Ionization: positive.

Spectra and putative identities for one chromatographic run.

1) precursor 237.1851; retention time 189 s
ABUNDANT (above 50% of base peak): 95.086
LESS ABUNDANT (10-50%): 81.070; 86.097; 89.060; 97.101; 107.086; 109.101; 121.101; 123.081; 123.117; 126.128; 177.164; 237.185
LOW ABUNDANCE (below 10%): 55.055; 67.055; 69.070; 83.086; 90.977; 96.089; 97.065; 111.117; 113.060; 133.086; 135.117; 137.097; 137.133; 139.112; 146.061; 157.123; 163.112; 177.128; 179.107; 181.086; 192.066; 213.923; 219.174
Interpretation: Formula only (level 4): ion C15H25O2+; adduct uncertain.
Assigned peaks: 237.185 = precursor; 219.174 = C15H23O+ (loss of H2O); 179.107 = C11H15O2+ (loss of C4H10); 177.164 = C13H21+ (loss of C2H4O2); 177.128 = C12H17O+ (loss of C3H8O); 163.112 = C11H15O+ (loss of C4H10O); 157.123 = C9H17O2+ (loss of C6H8); 139.112 = C9H15O+ (loss of C6H10O); 137.133 = C10H17+; 137.097 = C9H13O+; 135.117 = C10H15+; 123.117 = C9H15+; 123.081 = C8H11O+; 121.101 = C9H13+; 113.060 = C6H9O2+; 111.117 = C8H15+; 109.101 = C8H13+; 107.086 = C8H11+; 97.101 = C7H13+; 97.065 = C6H9O+; 95.086 = C7H11+; 83.086 = C6H11+; 81.070 = C6H9+; 69.070 = C5H9+; 67.055 = C5H7+; 55.055 = C4H7+

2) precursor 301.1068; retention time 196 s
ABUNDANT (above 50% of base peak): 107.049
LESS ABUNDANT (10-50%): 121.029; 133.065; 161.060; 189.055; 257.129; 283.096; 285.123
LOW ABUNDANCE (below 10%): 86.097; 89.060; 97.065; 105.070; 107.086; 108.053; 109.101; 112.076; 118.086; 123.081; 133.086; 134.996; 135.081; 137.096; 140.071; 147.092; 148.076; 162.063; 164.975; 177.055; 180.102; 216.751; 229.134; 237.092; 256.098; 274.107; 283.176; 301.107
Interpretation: Composition C17H17O5+; not identified further. Confidence 0.92.
Assigned peaks: 301.107 = precursor; 283.096 = C17H15O4+ (loss of H2O); 189.055 = C11H9O3+; 177.055 = C10H9O3+; 161.060 = C10H9O2+; 133.065 = C9H9O+; 123.081 = C8H11O+; 121.029 = C7H5O2+; 107.049 = C7H7O+

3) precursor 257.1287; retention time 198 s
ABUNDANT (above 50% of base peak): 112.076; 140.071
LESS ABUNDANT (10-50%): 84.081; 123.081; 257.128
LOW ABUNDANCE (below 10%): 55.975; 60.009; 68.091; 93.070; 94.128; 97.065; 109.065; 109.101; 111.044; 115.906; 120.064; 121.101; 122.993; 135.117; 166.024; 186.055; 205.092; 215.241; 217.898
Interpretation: Composition C15H17N2O2+; not identified further. Confidence 1.00.
Assigned peaks: 257.128 = precursor; 186.055 = C11H8NO2+ (loss of C4H9N); 140.071 = C7H10NO2+; 123.081 = C8H11O+; 121.101 = C9H13+; 112.076 = C6H10NO+; 111.044 = C6H7O2+; 109.101 = C8H13+; 109.065 = C7H9O+; 97.065 = C6H9O+; 93.070 = C7H9+; 84.081 = C5H10N+; 60.009 = CH2NO2+

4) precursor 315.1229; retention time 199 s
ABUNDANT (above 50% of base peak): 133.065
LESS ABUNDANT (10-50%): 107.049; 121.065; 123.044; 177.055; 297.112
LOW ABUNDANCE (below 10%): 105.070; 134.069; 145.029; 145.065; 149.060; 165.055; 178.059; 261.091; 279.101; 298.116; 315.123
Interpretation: Composition C18H19O5+; not identified further. Confidence 1.00.
Assigned peaks: 315.123 = precursor; 297.112 = C18H17O4+ (loss of H2O); 279.101 = C18H15O3+ (loss of 2 H2O); 177.055 = C10H9O3+; 165.055 = C9H9O3+; 149.060 = C9H9O2+; 145.065 = C10H9O+; 145.029 = C9H5O2+; 133.065 = C9H9O+; 123.044 = C7H7O2+; 121.065 = C8H9O+; 107.049 = C7H7O+

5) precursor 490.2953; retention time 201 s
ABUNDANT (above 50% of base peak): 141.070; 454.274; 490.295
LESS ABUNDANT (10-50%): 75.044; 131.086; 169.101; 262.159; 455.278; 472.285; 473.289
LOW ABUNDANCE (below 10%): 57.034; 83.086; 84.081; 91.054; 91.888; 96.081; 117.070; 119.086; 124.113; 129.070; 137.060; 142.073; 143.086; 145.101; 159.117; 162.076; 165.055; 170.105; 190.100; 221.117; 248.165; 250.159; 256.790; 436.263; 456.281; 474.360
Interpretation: Level 4: C31H40NO4+.
Assigned peaks: 490.295 = precursor; 472.285 = C31H38NO3+ (loss of H2O); 454.274 = C31H36NO2+ (loss of 2 H2O); 436.263 = C31H34NO+ (loss of 3 H2O); 262.159 = C19H20N+; 221.117 = C13H17O3+; 169.101 = C13H13+; 143.086 = C11H11+; 141.070 = C11H9+; 131.086 = C10H11+; 129.070 = C10H9+; 91.054 = C7H7+; 75.044 = C3H7O2+; 57.034 = C3H5O+

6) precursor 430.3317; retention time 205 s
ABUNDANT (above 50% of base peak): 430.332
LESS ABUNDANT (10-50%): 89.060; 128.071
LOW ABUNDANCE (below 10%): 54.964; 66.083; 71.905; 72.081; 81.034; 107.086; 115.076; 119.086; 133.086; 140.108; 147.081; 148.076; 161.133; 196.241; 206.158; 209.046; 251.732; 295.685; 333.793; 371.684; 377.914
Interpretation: Composition C27H44NO3+; not identified further. Confidence 0.94.
Assigned peaks: 430.332 = precursor; 161.133 = C12H17+; 148.076 = C9H10NO+; 147.081 = C10H11O+; 140.108 = C8H14NO+; 128.071 = C6H10NO2+; 119.086 = C9H11+; 115.076 = C6H11O2+; 107.086 = C8H11+; 81.034 = C5H5O+; 72.081 = C4H10N+

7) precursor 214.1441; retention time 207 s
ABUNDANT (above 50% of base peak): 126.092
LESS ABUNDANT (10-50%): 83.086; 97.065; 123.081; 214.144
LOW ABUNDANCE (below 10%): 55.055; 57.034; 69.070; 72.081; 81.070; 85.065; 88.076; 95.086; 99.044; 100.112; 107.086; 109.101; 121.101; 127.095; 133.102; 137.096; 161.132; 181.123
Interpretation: Composition C11H20NO3+; not identified further. Confidence 0.99.
Assigned peaks: 214.144 = precursor; 126.092 = C7H12NO+ (loss of C4H8O2); 123.081 = C8H11O+ (loss of C3H9NO2); 121.101 = C9H13+ (loss of C2H7NO3); 99.044 = C5H7O2+; 97.065 = C6H9O+; 95.086 = C7H11+; 88.076 = C4H10NO+; 83.086 = C6H11+; 69.070 = C5H9+; 55.055 = C4H7+

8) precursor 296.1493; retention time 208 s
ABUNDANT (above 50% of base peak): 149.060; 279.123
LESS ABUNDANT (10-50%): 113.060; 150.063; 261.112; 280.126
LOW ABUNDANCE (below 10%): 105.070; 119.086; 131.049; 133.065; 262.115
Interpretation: C15H22NO5+; most likely C15H18O5 as [M+NH4]+. No structure assigned. Confidence 0.99.
Candidates for C15H18O5 [M+NH4]+, with the chance of each: CC(CC(=O)CC(C)c1ccc(C(=O)O)cc1)C(=O)O (in silico) 12%; not listed 88%
Assigned peaks: 279.123 = C15H19O5+ (loss of NH3); 261.112 = C15H17O4+ (loss of H2O + NH3); 149.060 = C9H9O2+; 133.065 = C9H9O+; 131.049 = C9H7O+; 113.060 = C6H9O2+

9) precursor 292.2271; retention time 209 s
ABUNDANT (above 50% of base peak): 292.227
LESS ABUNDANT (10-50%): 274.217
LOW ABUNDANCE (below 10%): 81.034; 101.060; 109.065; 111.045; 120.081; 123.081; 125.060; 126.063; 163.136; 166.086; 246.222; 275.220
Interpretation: C18H30NO2+; most likely C18H29NO2 as [M+H]+. No structure assigned. Confidence 0.96.
Assigned peaks: 292.227 = precursor; 274.217 = C18H28NO+ (loss of H2O); 246.222 = C17H28N+ (loss of CH2O2); 166.086 = C9H12NO2+; 120.081 = C8H10N+; 81.034 = C5H5O+

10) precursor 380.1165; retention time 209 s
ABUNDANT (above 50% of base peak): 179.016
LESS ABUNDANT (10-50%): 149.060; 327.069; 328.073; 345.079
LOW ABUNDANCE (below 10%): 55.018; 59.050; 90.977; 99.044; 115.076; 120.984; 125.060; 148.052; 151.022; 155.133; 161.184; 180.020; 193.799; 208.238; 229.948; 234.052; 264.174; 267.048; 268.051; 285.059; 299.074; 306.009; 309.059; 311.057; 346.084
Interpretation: C18H22NO6S+; most likely C18H18O6S as [M+NH4]+. No structure assigned. Class: Thioethers. Confidence 0.94.
Candidates for C18H18O6S [M+NH4]+, with the chance of each: O=C(O)CCc1ccc(O)c(Sc2cc(CCC(=O)O)ccc2O)c1 (in silico) 11%; O=C(O)CCc1ccc(Sc2ccc(CCC(=O)O)cc2O)c(O)c1 (in silico) 3%; not listed 86%
Assigned peaks: 345.079 = C18H17O5S+ (loss of H2O + NH3); 327.069 = C18H15O4S+ (loss of 2 H2O + NH3); 309.059 = C18H13O3S+ (loss of H9NO3); 299.074 = C17H15O3S+ (loss of CH7NO3); 285.059 = C16H13O3S+ (loss of C2H9NO3); 179.016 = C9H7O2S+; 149.060 = C9H9O2+; 115.076 = C6H11O2+; 59.050 = C3H7O+

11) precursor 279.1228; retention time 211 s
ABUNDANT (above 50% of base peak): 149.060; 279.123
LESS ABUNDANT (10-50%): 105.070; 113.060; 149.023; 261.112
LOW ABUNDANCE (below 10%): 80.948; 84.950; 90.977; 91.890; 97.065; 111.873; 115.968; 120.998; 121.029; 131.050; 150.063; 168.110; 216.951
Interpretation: Composition C15H19O5+; not identified further. Confidence 1.00.
Assigned peaks: 279.123 = precursor; 261.112 = C15H17O4+ (loss of H2O); 149.060 = C9H9O2+; 149.023 = C8H5O3+; 131.050 = C9H7O+; 113.060 = C6H9O2+; 105.070 = C8H9+

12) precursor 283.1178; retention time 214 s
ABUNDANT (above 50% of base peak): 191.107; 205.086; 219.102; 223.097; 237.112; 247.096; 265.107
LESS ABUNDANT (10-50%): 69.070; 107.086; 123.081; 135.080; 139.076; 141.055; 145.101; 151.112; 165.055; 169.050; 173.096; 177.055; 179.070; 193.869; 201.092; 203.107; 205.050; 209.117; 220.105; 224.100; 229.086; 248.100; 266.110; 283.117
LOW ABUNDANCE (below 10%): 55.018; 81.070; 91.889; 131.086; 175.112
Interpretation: C14H19O6+; most likely C14H18O6 as [M+H]+. No structure assigned. Confidence 0.93.
Assigned peaks: 283.117 = precursor; 265.107 = C14H17O5+ (loss of H2O); 247.096 = C14H15O4+ (loss of 2 H2O); 237.112 = C13H17O4+ (loss of CH2O2); 229.086 = C14H13O3+ (loss of 3 H2O); 223.097 = C12H15O4+ (loss of C2H4O2); 219.102 = C13H15O3+ (loss of CH2O2 + H2O); 209.117 = C12H17O3+ (loss of C2H2O3); 205.086 = C12H13O3+ (loss of C2H6O3); 205.050 = C11H9O4+ (loss of C3H10O2); 203.107 = C13H15O2+ (loss of CH4O4); 201.092 = C13H13O2+ (loss of CH6O4); 191.107 = C12H15O2+ (loss of C2H4O4); 179.070 = C10H11O3+; 177.055 = C10H9O3+; 175.112 = C12H15O+; 173.096 = C12H13O+; 169.050 = C8H9O4+; 165.055 = C9H9O3+; 151.112 = C10H15O+; 145.101 = C11H13+; 141.055 = C7H9O3+; 139.076 = C8H11O2+; 135.080 = C9H11O+; 131.086 = C10H11+; 123.081 = C8H11O+; 107.086 = C8H11+; 81.070 = C6H9+; 69.070 = C5H9+; 55.018 = C3H3O+

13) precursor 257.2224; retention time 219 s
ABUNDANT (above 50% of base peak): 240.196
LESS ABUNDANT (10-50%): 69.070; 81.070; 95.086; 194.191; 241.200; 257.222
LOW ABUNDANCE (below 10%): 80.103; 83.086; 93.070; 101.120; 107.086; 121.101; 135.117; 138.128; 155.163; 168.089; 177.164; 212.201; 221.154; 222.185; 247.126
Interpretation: Composition C14H29N2O2+; not identified further. Confidence 0.97.
Candidates, with the chance of each: tetradecanediamide, NC(=O)CCCCCCCCCCCCC(N)=O as [M+H]+ 23%; 13-cyanotridecanoic acid, N#CCCCCCCCCCCCCC(=O)O as [M+NH4]+ 5%; not listed 72%
Assigned peaks: 257.222 = precursor; 240.196 = C14H26NO2+ (loss of NH3); 222.185 = C14H24NO+ (loss of H2O + NH3); 212.201 = C13H26NO+ (loss of CH3NO); 194.191 = C13H24N+ (loss of CH5NO2); 177.164 = C13H21+ (loss of CH8N2O2); 138.128 = C9H16N+; 135.117 = C10H15+; 121.101 = C9H13+; 107.086 = C8H11+; 95.086 = C7H11+; 93.070 = C7H9+; 83.086 = C6H11+; 81.070 = C6H9+; 69.070 = C5H9+

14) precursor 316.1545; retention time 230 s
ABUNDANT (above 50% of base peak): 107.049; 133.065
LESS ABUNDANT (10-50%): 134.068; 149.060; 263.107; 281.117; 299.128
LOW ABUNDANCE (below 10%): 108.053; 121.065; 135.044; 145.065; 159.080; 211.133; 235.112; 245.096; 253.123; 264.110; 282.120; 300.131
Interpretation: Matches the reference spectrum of Enterolactone. Formula C18H18O4, ion [M+NH4]+, structure O=C1OCC(Cc2cccc(O)c2)C1Cc1cccc(O)c1. A positional isomer or stereoisomer could give the same spectrum. Belongs to Lignans, neolignans and related compounds / Furanoid lignans.
Assigned peaks: 299.128 = C18H19O4+ (loss of NH3); 281.117 = C18H17O3+ (loss of H2O + NH3); 263.107 = C18H15O2+ (loss of 2 H2O + NH3); 253.123 = C17H17O2+ (loss of CH5NO2); 245.096 = C18H13O+ (loss of H9NO3); 235.112 = C17H15O+ (loss of CH7NO3); 159.080 = C11H11O+; 149.060 = C9H9O2+; 145.065 = C10H9O+; 135.044 = C8H7O2+; 133.065 = C9H9O+; 121.065 = C8H9O+; 107.049 = C7H7O+ (*Cc1cccc(O)c1)

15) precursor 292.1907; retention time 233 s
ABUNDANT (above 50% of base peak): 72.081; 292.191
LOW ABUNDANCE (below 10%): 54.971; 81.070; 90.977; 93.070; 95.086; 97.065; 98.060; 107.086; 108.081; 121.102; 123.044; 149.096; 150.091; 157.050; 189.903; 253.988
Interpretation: C17H26NO3+; most likely C17H25NO3 as [M+H]+. No structure assigned. Confidence 0.70.
Candidates for C17H25NO3 [M+H]+, with the chance of each: 3-methyl-2-(6-phenylhexanoylamino)butanoic acid, CC(C)C(NC(=O)CCCCCc1ccccc1)C(=O)O 9%; 7-(3,4-dihydroxyphenyl)-1-pyrrolidin-1-ylheptan-1-one, O=C(CCCCCCc1ccc(O)c(O)c1)N1CCCC1 6%; not listed 85%
Assigned peaks: 292.191 = precursor; 150.091 = C9H12NO+; 149.096 = C10H13O+; 123.044 = C7H7O2+; 121.102 = C9H13+; 108.081 = C7H10N+; 107.086 = C8H11+; 98.060 = C5H8NO+; 97.065 = C6H9O+; 95.086 = C7H11+; 93.070 = C7H9+; 81.070 = C6H9+; 72.081 = C4H10N+

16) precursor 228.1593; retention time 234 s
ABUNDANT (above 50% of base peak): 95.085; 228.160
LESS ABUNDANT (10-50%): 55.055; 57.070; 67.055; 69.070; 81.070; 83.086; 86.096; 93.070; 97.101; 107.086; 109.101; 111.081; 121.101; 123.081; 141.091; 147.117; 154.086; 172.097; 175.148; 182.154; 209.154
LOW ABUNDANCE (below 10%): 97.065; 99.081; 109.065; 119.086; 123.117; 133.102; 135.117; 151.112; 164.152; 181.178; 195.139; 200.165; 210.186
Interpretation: Composition C12H22NO3+; not identified further. Confidence 1.00.
Assigned peaks: 228.160 = precursor; 200.165 = C11H22NO2+ (loss of CO); 182.154 = C11H20NO+ (loss of CH2O2); 172.097 = C8H14NO3+ (loss of C4H8); 154.086 = C8H12NO2+ (loss of C4H10O); 151.112 = C10H15O+ (loss of C2H7NO2); 147.117 = C11H15+ (loss of CH7NO3); 141.091 = C8H13O2+ (loss of C4H9NO); 135.117 = C10H15+ (loss of C2H7NO3); 133.102 = C10H13+ (loss of C2H9NO3); 123.117 = C9H15+; 123.081 = C8H11O+; 121.101 = C9H13+; 119.086 = C9H11+; 111.081 = C7H11O+; 109.101 = C8H13+; 109.065 = C7H9O+; 107.086 = C8H11+; 99.081 = C6H11O+; 97.101 = C7H13+; 97.065 = C6H9O+; 95.085 = C7H11+; 93.070 = C7H9+; 86.096 = C5H12N+; 83.086 = C6H11+; 81.070 = C6H9+; 69.070 = C5H9+; 67.055 = C5H7+; 57.070 = C4H9+; 55.055 = C4H7+

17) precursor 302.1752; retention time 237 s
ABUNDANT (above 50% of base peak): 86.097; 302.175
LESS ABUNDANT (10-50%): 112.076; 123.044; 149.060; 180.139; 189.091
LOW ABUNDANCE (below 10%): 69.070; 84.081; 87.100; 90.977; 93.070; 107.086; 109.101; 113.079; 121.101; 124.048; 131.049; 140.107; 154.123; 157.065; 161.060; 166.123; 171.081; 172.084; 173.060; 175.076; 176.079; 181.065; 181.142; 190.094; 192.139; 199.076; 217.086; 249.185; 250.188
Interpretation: C18H24NO3+; most likely C18H23NO3 as [M+H]+. No structure assigned. Confidence 0.91.
Candidates for C18H23NO3 [M+H]+, with the chance of each: O=C(C=CC=CCCc1ccc(O)c(O)c1)N1CCCCC1 (in silico) 22%; not listed 78%
Assigned peaks: 302.175 = precursor; 217.086 = C13H13O3+ (loss of C5H11N); 199.076 = C13H11O2+; 189.091 = C12H13O2+; 180.139 = C11H18NO+; 175.076 = C11H11O2+; 171.081 = C12H11O+; 166.123 = C10H16NO+; 154.123 = C9H16NO+; 149.060 = C9H9O2+; 131.049 = C9H7O+; 123.044 = C7H7O2+; 121.101 = C9H13+; 112.076 = C6H10NO+; 86.097 = C5H12N+; 84.081 = C5H10N+; 69.070 = C5H9+

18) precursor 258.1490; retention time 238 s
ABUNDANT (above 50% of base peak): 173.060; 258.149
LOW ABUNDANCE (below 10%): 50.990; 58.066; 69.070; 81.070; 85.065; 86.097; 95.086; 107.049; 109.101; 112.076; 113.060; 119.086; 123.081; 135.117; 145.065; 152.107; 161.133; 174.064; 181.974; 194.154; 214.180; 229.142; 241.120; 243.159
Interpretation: Composition C16H20NO2+; not identified further. Class: Piperidines. Confidence 1.00.
Assigned peaks: 258.149 = precursor; 173.060 = C11H9O2+ (loss of C5H11N); 152.107 = C9H14NO+; 145.065 = C10H9O+; 135.117 = C10H15+; 112.076 = C6H10NO+; 109.101 = C8H13+; 107.049 = C7H7O+; 95.086 = C7H11+; 86.097 = C5H12N+; 85.065 = C5H9O+; 81.070 = C6H9+; 69.070 = C5H9+
